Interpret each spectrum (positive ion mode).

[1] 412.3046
(81.0693, 9) C6H9+; (135.0773, 9); (143.0842, 10) C11H11+; (145.0995, 17); (171.1129, 14); (211.0170, 9); (216.1389, 11) C14H18NO+; (263.0794, 13); (267.1816, 9); (268.1980, 12); (273.1863, 9); (323.2173, 16); (323.2408, 12); (333.2292, 12) C20H31NO3+•; (341.2460, 100) C23H33O2+ loss of H9NO3; (342.2486, 16); (358.8236, 10); (359.2560, 73) C23H35O3+ loss of 2 H2O + NH3; (360.2635, 20) C23H36O3+•; (377.2642, 37); (378.2689, 12); (410.1277, 11)
Result: The ion is C23H42NO5+. Retention 256 s.
Chance of each structure for C23H38O5 [M+NH4]+: Norcholic acid, CC(CC(=O)O)C1CCC2C3C(O)CC4CC(O)CCC4(C)C3CC(O)C12C (21%) | CC(CCC(=O)O)C1CCC2C1C(O)CC1C2C(O)CC2CC(O)CCC21C (3%) | CC12CCC(O)CC1CC(O)C1C2CC(O)C2(C)C(CCCC(=O)O)CCC12 (3%) | something else (73%)

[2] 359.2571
(121.1002, 7) C9H13+; (133.1010, 9) C10H13+; (147.1154, 16); (159.1168, 10) C12H15+; (161.1303, 8); (171.1142, 13); (173.1279, 7); (185.1302, 6); (187.1461, 7); (199.1491, 11); (213.1634, 16) C16H21+; (215.1383, 7); (233.1537, 16) C15H21O2+; (239.1839, 6); (281.2226, 18); (285.1807, 6); (305.2284, 6); (323.2337, 8); (341.2451, 100) C23H33O2+ loss of H2O; (342.2508, 28); (343.2553, 6); (359.2578, 47) C23H35O3+ (precursor)
Result: The ion is C23H35O3+. Retention 257 s.
Chance of each structure for C23H38O5 [M+H-2H2O]+: Norcholic acid, CC(CC(=O)O)C1CCC2C3C(O)CC4CC(O)CCC4(C)C3CC(O)C12C (30%) | something else (70%)

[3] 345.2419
(145.1005, 6) C11H13+; (147.1153, 8); (149.1324, 4) C11H17+; (159.1145, 12); (160.1208, 5); (161.1313, 14) C12H17+; (173.1317, 5) C13H17+; (211.1492, 5); (243.2114, 5) C18H27+; (251.1736, 5); (253.1953, 33) C19H25+ loss of C3H8O3; (254.1994, 5); (271.2089, 10); (281.2263, 10) C21H29+ loss of CH2O2 + H2O; (299.2348, 21) C21H31O+ loss of CH2O2; (300.2377, 5); (309.2184, 8); (315.2336, 10); (327.2301, 100) C22H31O2+ loss of H2O; (328.2330, 22); (329.2350, 4); (345.2415, 97) C22H33O3+ (precursor)
Result: The ion is C22H33O3+. Retention 262 s.

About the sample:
Organism or sample type: Mus musculus
MS platform: maXis
Sample metadata: health: autism spectrum disorder model
Title: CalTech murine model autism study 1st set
